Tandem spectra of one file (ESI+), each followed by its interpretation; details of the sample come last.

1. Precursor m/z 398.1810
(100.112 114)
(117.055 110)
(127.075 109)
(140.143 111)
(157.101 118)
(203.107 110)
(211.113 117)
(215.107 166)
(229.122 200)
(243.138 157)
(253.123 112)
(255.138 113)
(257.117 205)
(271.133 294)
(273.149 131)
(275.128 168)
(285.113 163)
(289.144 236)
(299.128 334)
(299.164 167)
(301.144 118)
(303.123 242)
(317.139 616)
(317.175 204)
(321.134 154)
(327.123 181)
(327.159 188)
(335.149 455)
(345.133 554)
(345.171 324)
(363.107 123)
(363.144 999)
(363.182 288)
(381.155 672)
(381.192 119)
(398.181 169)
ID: Assigned ions: 381.155 C19H25O8+, 363.144 C19H23O7+, 345.133 C19H21O6+, 317.139 C18H21O5+. Ion C19H28NO8+, likely [M+NH4]+ of C19H24O8; structure open. (p = 0.98). Retention time: 313 s.

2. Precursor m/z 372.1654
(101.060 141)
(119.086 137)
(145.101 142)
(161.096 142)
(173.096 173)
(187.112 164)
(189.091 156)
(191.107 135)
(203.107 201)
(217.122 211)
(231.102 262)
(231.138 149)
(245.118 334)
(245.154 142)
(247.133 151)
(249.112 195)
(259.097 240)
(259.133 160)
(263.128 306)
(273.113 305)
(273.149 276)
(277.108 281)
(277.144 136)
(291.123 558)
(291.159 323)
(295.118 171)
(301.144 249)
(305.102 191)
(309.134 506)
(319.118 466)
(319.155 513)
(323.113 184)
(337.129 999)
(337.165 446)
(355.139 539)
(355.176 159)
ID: Main product ions: 337.129 C17H21O7+, 291.123 C16H19O5+. Ion C17H26NO8+, likely [M+NH4]+ of C17H22O8; structure open. (p = 0.97). Retention time: 315 s.

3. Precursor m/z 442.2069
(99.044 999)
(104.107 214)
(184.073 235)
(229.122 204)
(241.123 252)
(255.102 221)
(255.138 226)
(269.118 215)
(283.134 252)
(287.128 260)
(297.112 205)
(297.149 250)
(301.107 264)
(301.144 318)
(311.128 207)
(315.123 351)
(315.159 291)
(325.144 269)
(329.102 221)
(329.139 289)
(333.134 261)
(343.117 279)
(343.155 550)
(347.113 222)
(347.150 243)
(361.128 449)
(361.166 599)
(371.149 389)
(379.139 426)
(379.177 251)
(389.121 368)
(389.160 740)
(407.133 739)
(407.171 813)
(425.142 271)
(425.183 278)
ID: Composition C21H32NO9+; not identified further. (p = 1.00). Retention time: 316 s.

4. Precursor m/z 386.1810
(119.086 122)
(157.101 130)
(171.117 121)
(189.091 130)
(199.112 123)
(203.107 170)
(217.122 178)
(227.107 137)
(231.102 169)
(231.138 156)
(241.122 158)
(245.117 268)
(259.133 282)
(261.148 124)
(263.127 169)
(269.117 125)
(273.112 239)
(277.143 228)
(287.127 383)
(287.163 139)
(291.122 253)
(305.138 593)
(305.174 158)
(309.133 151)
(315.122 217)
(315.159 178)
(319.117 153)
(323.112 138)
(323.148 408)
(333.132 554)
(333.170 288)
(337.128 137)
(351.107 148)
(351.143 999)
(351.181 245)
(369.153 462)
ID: Ion C18H28NO8+, likely [M+NH4]+ of C18H24O8; structure open. (p = 0.99). Retention time: 316 s.

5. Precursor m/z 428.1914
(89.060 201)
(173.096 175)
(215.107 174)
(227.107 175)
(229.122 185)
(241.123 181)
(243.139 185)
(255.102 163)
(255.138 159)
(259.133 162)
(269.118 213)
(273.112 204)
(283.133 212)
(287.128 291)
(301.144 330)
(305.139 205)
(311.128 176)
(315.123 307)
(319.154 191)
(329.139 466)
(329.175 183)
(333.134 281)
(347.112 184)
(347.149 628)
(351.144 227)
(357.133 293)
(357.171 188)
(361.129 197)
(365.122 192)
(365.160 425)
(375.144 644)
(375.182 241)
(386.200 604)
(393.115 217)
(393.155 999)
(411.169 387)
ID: Ion C20H30NO9+, likely [M+NH4]+ of C20H26O9; structure open. (p = 0.98). Retention time: 317 s.

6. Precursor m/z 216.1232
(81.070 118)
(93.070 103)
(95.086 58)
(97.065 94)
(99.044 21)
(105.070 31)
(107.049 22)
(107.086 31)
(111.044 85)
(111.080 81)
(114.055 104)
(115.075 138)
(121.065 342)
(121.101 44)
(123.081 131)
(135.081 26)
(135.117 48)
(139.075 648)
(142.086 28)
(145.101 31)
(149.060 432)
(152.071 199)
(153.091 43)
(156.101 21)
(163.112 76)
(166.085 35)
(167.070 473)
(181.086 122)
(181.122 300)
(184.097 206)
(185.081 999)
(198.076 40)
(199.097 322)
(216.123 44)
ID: Assigned ions: 199.097 C10H15O4+, 185.081 C9H13O4+, 167.070 C9H11O3+, 149.060 C9H9O2+, 139.075 C8H11O2+, 121.065 C8H9O+. Composition C10H18NO4+; not identified further. (p = 1.00). Retention time: 318 s.

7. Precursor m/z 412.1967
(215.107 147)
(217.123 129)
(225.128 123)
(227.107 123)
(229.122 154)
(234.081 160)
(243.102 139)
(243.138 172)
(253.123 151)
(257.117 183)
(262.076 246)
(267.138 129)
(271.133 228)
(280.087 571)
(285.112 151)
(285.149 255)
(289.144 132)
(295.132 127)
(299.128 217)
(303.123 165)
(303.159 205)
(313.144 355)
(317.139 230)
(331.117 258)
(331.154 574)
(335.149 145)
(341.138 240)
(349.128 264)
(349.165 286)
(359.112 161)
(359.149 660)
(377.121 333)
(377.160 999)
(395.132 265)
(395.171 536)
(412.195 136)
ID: Fragment formulas: 377.160 C20H25O7+, 359.149 C20H23O6+, 331.154 C19H23O5+. Ion C20H30NO8+, likely [M+NH4]+ of C20H26O8; structure open. (p = 0.97). Retention time: 318 s.

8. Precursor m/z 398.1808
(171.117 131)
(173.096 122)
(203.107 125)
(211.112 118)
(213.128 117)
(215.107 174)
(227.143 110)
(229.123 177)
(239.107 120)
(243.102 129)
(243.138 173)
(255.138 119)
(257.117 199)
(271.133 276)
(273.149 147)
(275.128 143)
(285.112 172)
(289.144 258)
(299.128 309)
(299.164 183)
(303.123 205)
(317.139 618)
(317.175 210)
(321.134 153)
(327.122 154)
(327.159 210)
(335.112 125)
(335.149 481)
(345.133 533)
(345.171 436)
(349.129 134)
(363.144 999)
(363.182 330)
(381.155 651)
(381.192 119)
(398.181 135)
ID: Ion C19H28NO8+, likely [M+NH4]+ of C19H24O8; structure open. (p = 0.98). Retention time: 319 s.

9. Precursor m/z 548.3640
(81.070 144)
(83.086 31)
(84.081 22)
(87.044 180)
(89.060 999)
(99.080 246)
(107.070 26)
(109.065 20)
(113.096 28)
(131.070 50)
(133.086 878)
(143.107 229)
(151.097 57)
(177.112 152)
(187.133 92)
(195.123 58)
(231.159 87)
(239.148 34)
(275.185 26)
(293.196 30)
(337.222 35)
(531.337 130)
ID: Ion C24H54NO12+, likely [M+NH4]+ of C24H50O12; structure open. (p = 0.99). Retention time: 322 s.

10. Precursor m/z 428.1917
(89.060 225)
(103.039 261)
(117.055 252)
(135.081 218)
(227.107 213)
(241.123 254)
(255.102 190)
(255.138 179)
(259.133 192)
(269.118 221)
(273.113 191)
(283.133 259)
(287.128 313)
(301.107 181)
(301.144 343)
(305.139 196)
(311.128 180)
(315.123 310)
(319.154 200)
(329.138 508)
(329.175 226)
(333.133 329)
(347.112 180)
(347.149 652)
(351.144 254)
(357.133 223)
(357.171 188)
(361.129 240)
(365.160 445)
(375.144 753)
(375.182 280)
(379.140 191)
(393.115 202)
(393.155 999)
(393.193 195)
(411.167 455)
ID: Ion C20H30NO9+, likely [M+NH4]+ of C20H26O9; structure open. (p = 0.98). Retention time: 324 s.

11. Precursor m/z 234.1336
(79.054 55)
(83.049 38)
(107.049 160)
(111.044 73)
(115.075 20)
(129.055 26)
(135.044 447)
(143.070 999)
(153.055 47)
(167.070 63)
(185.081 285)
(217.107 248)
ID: Main product ions: 217.107 C10H17O5+, 185.081 C9H13O4+, 143.070 C7H11O3+, 135.044 C8H7O2+. Ion C10H20NO5+, likely [M+NH4]+ of C10H16O5; structure open. (p = 0.99). Retention time: 325 s.

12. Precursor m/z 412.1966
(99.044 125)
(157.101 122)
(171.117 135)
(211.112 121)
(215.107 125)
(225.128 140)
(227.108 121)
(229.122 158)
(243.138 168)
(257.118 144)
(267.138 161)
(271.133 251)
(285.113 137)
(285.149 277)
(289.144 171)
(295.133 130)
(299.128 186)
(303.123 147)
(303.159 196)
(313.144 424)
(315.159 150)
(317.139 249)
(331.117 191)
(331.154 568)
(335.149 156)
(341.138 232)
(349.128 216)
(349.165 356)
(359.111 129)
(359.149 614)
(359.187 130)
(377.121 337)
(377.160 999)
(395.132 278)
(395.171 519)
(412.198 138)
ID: Peaks explained: 395.171 C20H27O8+, 377.160 C20H25O7+, 359.149 C20H23O6+, 331.154 C19H23O5+. Ion C20H30NO8+, likely [M+NH4]+ of C20H26O8; structure open. (p = 0.99). Retention time: 325 s.

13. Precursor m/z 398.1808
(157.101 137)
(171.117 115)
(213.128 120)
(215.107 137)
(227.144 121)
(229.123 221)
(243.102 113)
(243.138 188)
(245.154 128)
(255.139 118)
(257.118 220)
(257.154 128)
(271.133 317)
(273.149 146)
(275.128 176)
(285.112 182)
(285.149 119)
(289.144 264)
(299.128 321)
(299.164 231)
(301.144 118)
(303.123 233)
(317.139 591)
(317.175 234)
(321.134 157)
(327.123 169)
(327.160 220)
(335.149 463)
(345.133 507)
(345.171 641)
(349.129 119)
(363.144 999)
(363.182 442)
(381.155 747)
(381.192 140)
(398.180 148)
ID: Assigned ions: 381.155 C19H25O8+, 363.144 C19H23O7+, 345.133 C19H21O6+, 317.139 C18H21O5+. Ion C19H28NO8+, likely [M+NH4]+ of C19H24O8; structure open. (p = 0.98). Retention time: 326 s.

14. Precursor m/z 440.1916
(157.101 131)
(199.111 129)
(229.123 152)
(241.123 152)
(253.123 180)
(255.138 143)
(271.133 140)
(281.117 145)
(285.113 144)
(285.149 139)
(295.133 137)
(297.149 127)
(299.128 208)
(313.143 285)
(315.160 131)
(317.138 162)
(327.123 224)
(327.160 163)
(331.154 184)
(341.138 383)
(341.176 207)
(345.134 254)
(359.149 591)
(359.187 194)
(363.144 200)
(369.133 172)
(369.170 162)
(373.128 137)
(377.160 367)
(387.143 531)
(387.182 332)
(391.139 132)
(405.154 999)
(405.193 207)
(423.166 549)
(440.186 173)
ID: Fragments: 405.154 C21H25O8+, 359.149 C20H23O6+. Ion C21H30NO9+, likely [M+NH4]+ of C21H26O9; structure open. (p = 0.98). Retention time: 326 s.

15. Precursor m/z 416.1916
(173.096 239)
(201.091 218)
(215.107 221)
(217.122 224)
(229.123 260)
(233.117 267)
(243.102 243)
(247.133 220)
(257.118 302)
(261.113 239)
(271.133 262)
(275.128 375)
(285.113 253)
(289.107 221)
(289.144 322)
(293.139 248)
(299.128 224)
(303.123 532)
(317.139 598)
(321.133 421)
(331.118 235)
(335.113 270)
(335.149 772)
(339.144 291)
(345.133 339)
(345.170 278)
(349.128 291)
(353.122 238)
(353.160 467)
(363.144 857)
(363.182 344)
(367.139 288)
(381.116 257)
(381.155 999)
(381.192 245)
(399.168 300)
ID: Ion C19H30NO9+, likely [M+NH4]+ of C19H26O9; structure open. (p = 0.90). Retention time: 327 s.

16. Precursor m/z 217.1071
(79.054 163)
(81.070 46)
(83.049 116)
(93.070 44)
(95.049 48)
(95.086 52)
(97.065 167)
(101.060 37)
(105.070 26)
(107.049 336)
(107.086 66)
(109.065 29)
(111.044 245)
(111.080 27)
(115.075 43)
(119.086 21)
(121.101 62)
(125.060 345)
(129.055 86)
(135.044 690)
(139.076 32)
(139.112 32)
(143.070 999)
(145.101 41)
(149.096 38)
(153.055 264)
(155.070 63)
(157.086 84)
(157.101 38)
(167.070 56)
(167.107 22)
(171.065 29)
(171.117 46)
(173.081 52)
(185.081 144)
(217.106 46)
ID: Ion C10H17O5+, likely [M+H]+ of C10H16O5; structure open. (p = 0.94). Retention time: 328 s.
Candidates for C10H16O5 [M+H]+, with the chance of each: methyl 2-[5-(2-methoxy-2-oxoethyl)oxolan-2-yl]acetate, COC(=O)CC1CCC(CC(=O)OC)O1, p=27%; COC(=O)CCC1OC1CCC(=O)OC, p=4%; not listed, p=69%

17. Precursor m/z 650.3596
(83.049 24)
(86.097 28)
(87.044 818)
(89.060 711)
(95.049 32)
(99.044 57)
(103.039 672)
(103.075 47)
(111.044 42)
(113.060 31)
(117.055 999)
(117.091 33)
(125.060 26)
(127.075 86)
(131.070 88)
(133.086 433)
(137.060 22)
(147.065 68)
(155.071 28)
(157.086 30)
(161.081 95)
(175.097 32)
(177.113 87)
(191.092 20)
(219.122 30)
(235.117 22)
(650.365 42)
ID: Ion C27H56NO16+, likely [M+NH4]+ of C27H52O16; structure open. (p = 0.95). Retention time: 329 s.
Candidates for C27H52O16 [M+NH4]+, with the chance of each: COC(=O)COCCOCCOCCOCCOCCOCCOCCOCCOCCOCCOCCOCC(=O)O, p=30%; not listed, p=70%

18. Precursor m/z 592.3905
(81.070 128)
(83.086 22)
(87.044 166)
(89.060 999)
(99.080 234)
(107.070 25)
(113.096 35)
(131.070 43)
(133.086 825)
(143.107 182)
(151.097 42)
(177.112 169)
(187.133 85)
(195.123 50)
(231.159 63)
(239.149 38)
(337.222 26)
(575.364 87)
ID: Ion C26H58NO13+, likely [M+NH4]+ of C26H54O13; structure open. (p = 0.99). Retention time: 330 s.

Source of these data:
Source given for the study: environmental samples
Mass spectrometer: Q Exactive
Study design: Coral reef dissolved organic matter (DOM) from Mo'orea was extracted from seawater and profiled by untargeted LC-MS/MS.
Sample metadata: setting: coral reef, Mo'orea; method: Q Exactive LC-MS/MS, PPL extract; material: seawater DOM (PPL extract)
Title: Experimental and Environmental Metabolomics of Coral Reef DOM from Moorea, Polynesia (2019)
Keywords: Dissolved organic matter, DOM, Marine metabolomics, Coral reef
